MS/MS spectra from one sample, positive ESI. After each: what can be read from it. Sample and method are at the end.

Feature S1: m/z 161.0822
79.029 (11, C4H3N2+ loss of C4H6N2), 92.050 (9, C6H6N+ loss of C2H3N3), 93.045 (56, C5H5N2+ loss of C3H4N2), 94.040 (3), 94.053 (3), 95.060 (18, C5H7N2+ loss of C3H2N2), 96.044 (25), 105.045 (3), 107.060 (5, C6H7N2+ loss of C2H2N2), 108.056 (7, C5H6N3+ loss of C3H3N), 110.060 (3), 111.055 (10), 119.060 (20, C7H7N2+ loss of CH2N2), 120.056 (90, C6H6N3+ loss of C2H3N), 121.063 (24, C6H7N3+•), 134.071 (17, C7H8N3+ loss of HCN), 136.050 (5), 144.056 (3), 161.082 (100, C8H9N4+ (precursor))
Result: The ion is C8H9N4+. tR 0.5 min.

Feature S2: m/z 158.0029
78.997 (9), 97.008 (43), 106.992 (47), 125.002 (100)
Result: Unassigned. tR 0.5 min.

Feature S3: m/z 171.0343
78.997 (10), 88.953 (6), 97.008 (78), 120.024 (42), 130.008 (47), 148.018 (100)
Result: Not annotated. tR 0.5 min.

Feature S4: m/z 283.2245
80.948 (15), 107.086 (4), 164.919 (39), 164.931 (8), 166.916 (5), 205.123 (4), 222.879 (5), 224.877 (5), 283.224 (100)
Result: No annotation. tR 0.6 min.

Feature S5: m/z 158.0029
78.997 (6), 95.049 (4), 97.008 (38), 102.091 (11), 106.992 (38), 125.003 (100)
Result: No annotation. tR 0.6 min.

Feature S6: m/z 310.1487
83.049 (7, C5H7O+), 84.045 (10, C4H6NO+), 87.044 (18, C4H7O2+), 95.049 (8, C6H7O+), 98.060 (12, C5H8NO+), 109.028 (7, C6H5O2+), 111.044 (7, C6H7O2+ loss of C6H17NO6), 112.076 (9, C6H10NO+ loss of C6H14O7), 116.070 (25, C5H10NO2+ loss of C7H14O6), 122.060 (7, C7H8NO+ loss of C5H16O7), 123.044 (8, C7H7O2+ loss of C5H17NO6), 127.039 (12, C6H7O3+ loss of C6H17NO5), 130.086 (52, C6H12NO2+ loss of C6H12O6), 131.070 (7, C6H11O3+ loss of C6H13NO5), 139.039 (9, C7H7O3+ loss of C5H17NO5), 146.081 (22, C6H12NO3+ loss of C6H12O5), 242.102 (11, C11H16NO5+ loss of CH8O3), 260.113 (18, C11H18NO6+ loss of CH6O2), 274.129 (23, C12H20NO6+ loss of 2 H2O), 278.124 (28, C11H20NO7+ loss of CH4O), 292.139 (87, C12H22NO7+ loss of H2O), 310.151 (100, C12H24NO8+ (precursor))
Result: The ion is C12H24NO8+. tR 0.7 min.

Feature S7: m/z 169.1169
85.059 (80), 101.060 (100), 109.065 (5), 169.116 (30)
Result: No annotation. tR 0.7 min.

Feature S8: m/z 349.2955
85.101 (17, C6H13+), 89.060 (100), 98.060 (3), 107.070 (6, C4H11O3+), 110.060 (4), 133.086 (39), 151.097 (9, C6H15O4+ loss of C13H26O), 177.113 (8), 195.123 (24, C8H19O5+ loss of C11H22), 201.127 (3), 225.127 (4), 229.123 (3), 266.184 (5), 331.149 (7)
Result: Ion C19H41O5+, likely [M+H]+ of C19H40O5; structure open. Likely class: Organooxygen compounds. tR 0.7 min.
Structure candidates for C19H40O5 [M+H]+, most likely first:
30% 2-[2-[2-(2-undecoxyethoxy)ethoxy]ethoxy]ethanol, CCCCCCCCCCCOCCOCCOCCOCCO
6% 2-[2-[2-[2-(3-methyldecoxy)ethoxy]ethoxy]ethoxy]ethanol, CCCCCCCC(C)CCOCCOCCOCCOCCO
5% 2-[2-[2-[2-(2-methyldecoxy)ethoxy]ethoxy]ethoxy]ethanol, CCCCCCCCC(C)COCCOCCOCCOCCO
4% 2-[2-[2-[2-(9-methyldecoxy)ethoxy]ethoxy]ethoxy]ethanol, CC(C)CCCCCCCCOCCOCCOCCOCCO
3% 2-[2-[2-[2-(4-methyldecoxy)ethoxy]ethoxy]ethoxy]ethanol, CCCCCCC(C)CCCOCCOCCOCCOCCO
52% something else

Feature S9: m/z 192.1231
84.044 (9, C4H6NO+ loss of C4H12O3), 86.060 (10, C4H8NO+ loss of C4H10O3), 88.076 (13, C4H10NO+ loss of C4H8O3), 98.060 (35, C5H8NO+ loss of C3H10O3), 99.044 (21, C5H7O2+ loss of C3H11NO2), 100.076 (14, C5H10NO+ loss of C3H8O3), 102.055 (8, C4H8NO2+ loss of C4H10O2), 112.076 (19, C6H10NO+ loss of C2H8O3), 113.060 (8, C6H9O2+ loss of C2H9NO2), 114.055 (9, C5H8NO2+ loss of C3H10O2), 114.091 (8, C6H12NO+ loss of C2H6O3), 116.070 (10, C5H10NO2+ loss of C3H8O2), 118.086 (41, C5H12NO2+ loss of C3H6O2), 119.049 (7), 126.055 (7, C6H8NO2+ loss of C2H10O2), 128.019 (18), 132.102 (7, C6H14NO2+ loss of C2H4O2), 142.086 (18, C7H12NO2+ loss of CH6O2), 156.066 (8), 160.097 (23, C7H14NO3+ loss of CH4O), 174.113 (46, C8H16NO3+ loss of H2O), 192.123 (100, C8H18NO4+ (precursor))
Result: Ion C8H18NO4+, likely [M+H]+ of C8H17NO4; structure open. tR 0.8 min.

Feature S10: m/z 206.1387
83.049 (13, C5H7O+ loss of C4H13NO3), 84.044 (14, C4H6NO+ loss of C5H14O3), 85.028 (7, C4H5O2+ loss of C5H15NO2), 88.076 (16, C4H10NO+ loss of C5H10O3), 98.060 (6, C5H8NO+ loss of C4H12O3), 99.044 (10, C5H7O2+ loss of C4H13NO2), 100.076 (7, C5H10NO+ loss of C4H10O3), 110.060 (5, C6H8NO+ loss of C3H12O3), 111.044 (29, C6H7O2+ loss of C3H13NO2), 112.076 (13, C6H10NO+ loss of C3H10O3), 118.086 (10, C5H12NO2+ loss of C4H8O2), 126.055 (17, C6H8NO2+ loss of C3H12O2), 126.091 (7, C7H12NO+ loss of C2H8O3), 128.070 (47, C6H10NO2+ loss of C3H10O2), 132.102 (19, C6H14NO2+ loss of C3H6O2), 152.070 (5), 156.102 (8, C8H14NO2+ loss of CH6O2), 170.081 (40), 174.112 (6, C8H16NO3+ loss of CH4O), 188.092 (11), 188.128 (16, C9H18NO3+ loss of H2O), 206.139 (100, C9H20NO4+ (precursor))
Result: The ion is C9H20NO4+. tR 0.8 min.

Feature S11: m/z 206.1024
82.065 (11, C5H8N+ loss of C3H8O5), 83.049 (25, C5H7O+ loss of C3H9NO4), 84.044 (30, C4H6NO+ loss of C4H10O4), 85.028 (11, C4H5O2+ loss of C4H11NO3), 86.060 (8, C4H8NO+ loss of C4H8O4), 88.076 (16, C4H10NO+ loss of C4H6O4), 98.060 (10, C5H8NO+ loss of C3H8O4), 99.044 (14, C5H7O2+ loss of C3H9NO3), 100.076 (7, C5H10NO+ loss of C3H6O4), 110.060 (18, C6H8NO+ loss of C2H8O4), 111.044 (54, C6H7O2+ loss of C2H9NO3), 112.076 (12, C6H10NO+ loss of C2H6O4), 118.086 (11, C5H12NO2+ loss of C3H4O3), 126.055 (33, C6H8NO2+ loss of C2H8O3), 126.091 (8, C7H12NO+ loss of CH4O4), 128.071 (94, C6H10NO2+ loss of C2H6O3), 132.102 (22, C6H14NO2+ loss of C2H2O3), 146.081 (8, C6H12NO3+ loss of C2H4O2), 152.070 (9, C8H10NO2+ loss of 3 H2O), 170.081 (100, C8H12NO3+ loss of 2 H2O), 188.092 (22, C8H14NO4+ loss of H2O), 188.128 (15)
Result: Ion C8H16NO5+, likely [M+H]+ of C8H15NO5; structure open. tR 0.8 min.

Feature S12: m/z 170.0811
82.065 (18, C5H8N+ loss of C3H4O3), 83.049 (51, C5H7O+ loss of C3H5NO2), 84.044 (34, C4H6NO+ loss of C4H6O2), 86.060 (13, C4H8NO+ loss of C4H4O2), 98.060 (11, C5H8NO+ loss of C3H4O2), 100.076 (6, C5H10NO+ loss of C3H2O2), 110.060 (26, C6H8NO+ loss of C2H4O2), 111.044 (84, C6H7O2+ loss of C2H5NO), 124.076 (4), 126.055 (10, C6H8NO2+ loss of C2H4O), 128.071 (100, C6H10NO2+ loss of C2H2O), 146.993 (10), 152.071 (11, C8H10NO2+ loss of H2O), 170.081 (11, C8H12NO3+ (precursor))
Result: The ion is C8H12NO3+. May be an in-source fragment of S10. tR 0.8 min.

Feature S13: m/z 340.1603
75.044 (12, C3H7O2+), 84.044 (14, C4H6NO+), 85.028 (10, C4H5O2+), 87.044 (13, C4H7O2+), 90.055 (11, C3H8NO2+), 96.044 (10, C5H6NO+), 97.028 (8, C5H5O2+), 98.060 (7, C5H8NO+), 110.060 (9, C6H8NO+), 127.039 (7, C6H7O3+), 128.071 (7, C6H10NO2+), 132.065 (9, C5H10NO3+), 144.066 (7, C6H10NO3+ loss of C7H16O6), 146.081 (36, C6H12NO3+ loss of C7H14O6), 160.097 (25, C7H14NO3+ loss of C6H12O6), 162.076 (12, C6H12NO4+ loss of C7H14O5), 176.092 (13, C7H14NO4+ loss of C6H12O5), 290.124 (12, C12H20NO7+ loss of CH6O2), 304.140 (23, C13H22NO7+ loss of 2 H2O), 308.135 (9, C12H22NO8+ loss of CH4O), 322.151 (56, C13H24NO8+ loss of H2O), 340.161 (100, C13H26NO9+ (precursor))
Result: The ion is C13H26NO9+. tR 0.9 min.

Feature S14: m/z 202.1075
75.044 (19, C3H7O2+ loss of C6H9NO2), 83.049 (46, C5H7O+ loss of C4H9NO3), 84.044 (46, C4H6NO+ loss of C5H10O3), 96.081 (22, C6H10N+ loss of C3H6O4), 97.065 (58, C6H9O+ loss of C3H7NO3), 98.060 (54, C5H8NO+ loss of C4H8O3), 99.044 (56, C5H7O2+ loss of C4H9NO2), 100.076 (26, C5H10NO+ loss of C4H6O3), 110.060 (41, C6H8NO+ loss of C3H8O3), 111.044 (62, C6H7O2+ loss of C3H9NO2), 114.091 (20, C6H12NO+ loss of C3H4O3), 124.076 (37, C7H10NO+ loss of C2H6O3), 125.060 (70, C7H9O2+ loss of C2H7NO2), 126.055 (26, C6H8NO2+ loss of C3H8O2), 128.071 (100, C6H10NO2+ loss of C3H6O2), 140.070 (47, C7H10NO2+ loss of C2H6O2), 142.086 (87, C7H12NO2+ loss of C2H4O2), 152.071 (20, C8H10NO2+ loss of CH6O2), 166.086 (23, C9H12NO2+ loss of 2 H2O), 170.081 (28, C8H12NO3+ loss of CH4O), 184.097 (45, C9H14NO3+ loss of H2O), 202.107 (95, C9H16NO4+ (precursor))
Result: The ion is C9H16NO4+. tR 0.9 min.

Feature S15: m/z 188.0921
82.065 (7, C5H8N+ loss of C3H6O4), 83.049 (28, C5H7O+ loss of C3H7NO3), 84.044 (100, C4H6NO+ loss of C4H8O3), 85.029 (36, C4H5O2+ loss of C4H9NO2), 86.060 (14, C4H8NO+ loss of C4H6O3), 87.044 (6, C4H7O2+ loss of C4H7NO2), 98.060 (21, C5H8NO+ loss of C3H6O3), 100.075 (8, C5H10NO+ loss of C3H4O3), 110.060 (19, C6H8NO+ loss of C2H6O3), 111.044 (66, C6H7O2+ loss of C2H7NO2), 112.076 (9, C6H10NO+ loss of C2H4O3), 114.055 (7, C5H8NO2+ loss of C3H6O2), 114.091 (7, C6H12NO+ loss of C2H2O3), 126.055 (63, C6H8NO2+ loss of C2H6O2), 128.071 (98, C6H10NO2+ loss of C2H4O2), 129.054 (14, C6H9O3+ loss of C2H5NO), 140.071 (18, C7H10NO2+ loss of CH4O2), 146.081 (16, C6H12NO3+ loss of C2H2O), 152.071 (7, C8H10NO2+ loss of 2 H2O), 170.081 (31, C8H12NO3+ loss of H2O), 170.117 (14), 188.092 (33, C8H14NO4+ (precursor))
Result: The ion is C8H14NO4+. Likely class: Organooxygen compounds. tR 1.0 min.

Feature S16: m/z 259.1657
79.054 (5, C6H7+ loss of C6H16N2O4), 82.065 (4, C5H8N+ loss of C7H15NO4), 84.081 (16, C5H10N+ loss of C7H13NO4), 85.065 (9, C5H9O+ loss of C7H14N2O3), 96.081 (7, C6H10N+ loss of C6H13NO4), 99.044 (10, C5H7O2+ loss of C7H16N2O2), 100.076 (13, C5H10NO+ loss of C7H13NO3), 102.091 (6, C5H12NO+ loss of C7H11NO3), 111.044 (15, C6H7O2+ loss of C6H16N2O2), 112.076 (4, C6H10NO+ loss of C6H13NO3), 114.091 (48, C6H12NO+ loss of C6H11NO3), 117.055 (6, C5H9O3+ loss of C7H14N2O), 126.091 (5, C7H12NO+ loss of C5H11NO3), 128.071 (36, C6H10NO2+ loss of C6H13NO2), 129.055 (5, C6H9O3+ loss of C6H14N2O), 130.086 (5, C6H12NO2+ loss of C6H11NO2), 131.118 (4, C6H15N2O+ loss of C6H8O3), 146.081 (31, C6H12NO3+ loss of C6H11NO), 224.128 (14, C12H18NO3+ loss of H2O + NH3), 241.154 (10, C12H21N2O3+ loss of H2O), 242.138 (82, C12H20NO4+ loss of NH3), 259.166 (100, C12H23N2O4+ (precursor))
Result: Ion C12H23N2O4+, likely [M+H]+ of C12H22N2O4; structure open. tR 1.0 min.

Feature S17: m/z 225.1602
79.054 (2, C6H7+ loss of C6H14N2O2), 84.081 (10, C5H10N+ loss of C7H11NO2), 94.065 (3, C6H8N+ loss of C6H13NO2), 95.049 (8, C6H7O+ loss of C6H14N2O), 96.081 (19, C6H10N+ loss of C6H11NO2), 97.065 (5, C6H9O+ loss of C6H12N2O), 105.069 (2), 111.092 (28, C6H11N2+ loss of C6H10O2), 112.076 (40, C6H10NO+ loss of C6H11NO), 113.107 (13, C6H13N2+ loss of C6H8O2), 114.091 (48, C6H12NO+ loss of C6H9NO), 115.075 (9, C6H11O2+ loss of C6H10N2), 165.091 (2), 178.123 (2, C11H16NO+ loss of CH5NO), 179.106 (2, C11H15O2+ loss of CH6N2), 180.138 (3, C11H18NO+ loss of CH3NO), 193.085 (4), 196.133 (15, C11H18NO2+ loss of CH3N), 207.115 (2), 207.150 (7, C12H19N2O+ loss of H2O), 208.133 (16, C12H18NO2+ loss of NH3), 225.160 (100, C12H21N2O2+ (precursor))
Result: The ion is C12H21N2O2+. tR 1.0 min.

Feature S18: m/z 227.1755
84.960 (2), 96.081 (11, C6H10N+ loss of C6H13NO2), 97.065 (2), 114.091 (55, C6H12NO+ loss of C6H11NO), 131.118 (3, C6H15N2O+ loss of C6H8O), 182.117 (2), 209.165 (3, C12H21N2O+ loss of H2O), 210.113 (3), 227.175 (100, C12H23N2O2+ (precursor))
Result: The ion is C12H23N2O2+. tR 1.1 min.

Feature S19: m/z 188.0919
82.065 (5, C5H8N+ loss of C3H6O4), 83.049 (8, C5H7O+ loss of C3H7NO3), 84.045 (72, C4H6NO+ loss of C4H8O3), 86.060 (12, C4H8NO+ loss of C4H6O3), 96.044 (8, C5H6NO+ loss of C3H8O3), 98.060 (4, C5H8NO+ loss of C3H6O3), 110.060 (8, C6H8NO+ loss of C2H6O3), 111.044 (26, C6H7O2+ loss of C2H7NO2), 114.055 (24, C5H8NO2+ loss of C3H6O2), 126.055 (76, C6H8NO2+ loss of C2H6O2), 128.071 (100, C6H10NO2+ loss of C2H4O2), 129.055 (4), 146.081 (41, C6H12NO3+ loss of C2H2O), 152.071 (4, C8H10NO2+ loss of 2 H2O), 156.066 (19, C7H10NO3+ loss of CH4O), 170.081 (22, C8H12NO3+ loss of H2O), 188.092 (12, C8H14NO4+ (precursor))
Result: The ion is C8H14NO4+. tR 1.5 min.

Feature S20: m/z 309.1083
127.050 (12, C5H7N2O2+ loss of C9H10O4), 136.075 (5, C8H10NO+ loss of C6H7NO5), 151.087 (4, C8H11N2O+ loss of C6H6O5), 161.097 (5, C11H13O+ loss of C3H4N2O5), 174.056 (7, C10H8NO2+ loss of C4H9NO4), 174.092 (5, C11H12NO+ loss of C3H5NO5), 179.118 (7, C10H15N2O+ loss of C4H2O5), 189.127 (5, C13H17O+ loss of CN2O5), 196.144 (11), 249.123 (5), 263.102 (18, C13H15N2O4+ loss of CH2O2), 263.137 (6), 264.086 (5, C13H14NO5+ loss of CH3NO), 264.124 (6), 265.119 (6, C13H17N2O4+ loss of CO2), 273.087 (7, C14H13N2O4+ loss of 2 H2O), 277.082 (10, C13H13N2O5+ loss of CH4O), 291.098 (100, C14H15N2O5+ loss of H2O), 291.134 (43), 292.083 (9, C14H14NO6+ loss of NH3), 292.122 (5), 309.108 (94, C14H17N2O6+ (precursor))
Result: The ion is C14H17N2O6+. tR 1.5 min.

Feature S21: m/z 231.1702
79.054 (5, C6H7+ loss of C5H16N2O3), 86.060 (41, C4H8NO+ loss of C7H15NO2), 96.081 (6, C6H10N+ loss of C5H13NO3), 97.065 (4), 100.076 (5, C5H10NO+ loss of C6H13NO2), 101.060 (54, C5H9O2+ loss of C6H14N2O), 114.091 (59, C6H12NO+ loss of C5H11NO2), 118.086 (38, C5H12NO2+ loss of C6H11NO), 132.102 (4), 199.144 (7, C10H19N2O2+ loss of CH4O), 213.123 (9), 213.160 (3), 214.108 (7), 214.144 (100, C11H20NO3+ loss of NH3), 231.171 (63, C11H23N2O3+ (precursor))
Result: Ion C11H23N2O3+, likely [M+H]+ of C11H22N2O3; structure open. tR 1.9 min.
Structure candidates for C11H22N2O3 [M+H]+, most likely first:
10% methyl 4-(6-aminohexanoylamino)butanoate, COC(=O)CCCNC(=O)CCCCCN
4% 4-(7-aminoheptanoylamino)butanoic acid, NCCCCCCC(=O)NCCCC(=O)O
3% 2-(6-aminohexanoylamino)-3-methylbutanoic acid, CC(C)C(NC(=O)CCCCCN)C(=O)O
83% something else

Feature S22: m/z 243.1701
84.081 (7, C5H10N+ loss of C7H13NO3), 95.049 (3), 96.081 (9, C6H10N+ loss of C6H13NO3), 102.091 (4), 112.076 (8, C6H10NO+ loss of C6H13NO2), 113.107 (4), 114.091 (50, C6H12NO+ loss of C6H11NO2), 130.086 (12, C6H12NO2+ loss of C6H11NO), 207.149 (15, C12H19N2O+ loss of 2 H2O), 225.160 (100, C12H21N2O2+ loss of H2O), 226.144 (21, C12H20NO3+ loss of NH3), 243.170 (53, C12H23N2O3+ (precursor))
Result: The ion is C12H23N2O3+. tR 1.9 min.

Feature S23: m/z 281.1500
110.060 (1), 152.106 (1), 219.112 (1), 221.128 (1, C12H17N2O2+ loss of C2H4O2), 235.109 (2), 235.146 (1), 236.092 (1), 245.129 (22, C14H17N2O2+ loss of 2 H2O), 246.076 (1), 263.103 (3), 263.138 (22, C14H19N2O3+ loss of H2O), 264.121 (1), 281.149 (100, C14H21N2O4+ (precursor))
Result: The ion is C14H21N2O4+. tR 1.9 min.
Structure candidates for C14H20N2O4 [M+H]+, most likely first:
16% NCCCC(NC(Cc1ccccc1)C(=O)O)C(=O)O
9% 2,5-bis(propylamino)terephthalic acid, CCCNc1cc(C(=O)O)c(NCCC)cc1C(=O)O
75% something else

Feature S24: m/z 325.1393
124.076 (5, C7H10NO+), 140.071 (8, C7H10NO2+ loss of C8H11NO4), 163.075 (4, C10H11O2+ loss of C5H10N2O4), 168.065 (11, C8H10NO3+ loss of C7H11NO3), 173.096 (4, C12H13O+ loss of C3H8N2O5), 218.118 (7, C13H16NO2+ loss of C2H5NO4), 237.088 (11), 247.107 (5, C13H15N2O3+ loss of C2H6O3), 261.087 (4, C13H13N2O4+ loss of C2H8O2), 261.123 (5, C14H17N2O3+ loss of CH2O2 + H2O), 262.108 (7, C14H16NO4+ loss of CH5NO2), 263.139 (4, C14H19N2O3+ loss of CH2O3), 279.097 (8, C13H15N2O5+ loss of C2H6O), 279.134 (14, C14H19N2O4+ loss of CH2O2), 280.117 (8, C14H18NO5+ loss of CH3NO), 289.118 (23, C15H17N2O4+ loss of 2 H2O), 290.102 (8, C15H16NO5+ loss of H2O + NH3), 307.092 (11), 307.129 (42, C15H19N2O5+ loss of H2O), 307.165 (4), 308.114 (17, C15H18NO6+ loss of NH3), 325.140 (100, C15H21N2O6+ (precursor))
Result: The ion is C15H21N2O6+. tR 1.9 min.

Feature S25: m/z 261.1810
84.081 (6, C5H10N+ loss of C7H15NO4), 85.101 (3), 89.060 (8, C4H9O2+ loss of C8H16N2O2), 95.049 (3), 96.081 (6, C6H10N+ loss of C6H15NO4), 107.070 (6, C4H11O3+ loss of C8H14N2O), 112.076 (37, C6H10NO+ loss of C6H15NO3), 114.091 (85, C6H12NO+ loss of C6H13NO3), 115.075 (6, C6H11O2+ loss of C6H14N2O2), 130.086 (6, C6H12NO2+ loss of C6H13NO2), 132.102 (100, C6H14NO2+ loss of C6H11NO2), 196.133 (15, C11H18NO2+ loss of CH7NO2), 208.133 (3), 225.160 (32, C12H21N2O2+ loss of 2 H2O), 226.144 (12, C12H20NO3+ loss of H2O + NH3), 243.080 (7), 243.170 (31, C12H23N2O3+ loss of H2O), 244.154 (6, C12H22NO4+ loss of NH3), 261.181 (73, C12H25N2O4+ (precursor))
Result: Ion C12H25N2O4+, likely [M+H]+ of C12H24N2O4; structure open. tR 1.9 min.

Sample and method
Source given for the study: environmental samples
Acquired on: Q Exactive
Method: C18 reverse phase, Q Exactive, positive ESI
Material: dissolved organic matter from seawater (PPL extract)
Extract: solid phase extraction (PPL), methanol
Study: Lab ETNP 2017 and 2018
Tags: DOM, marine metabolomes
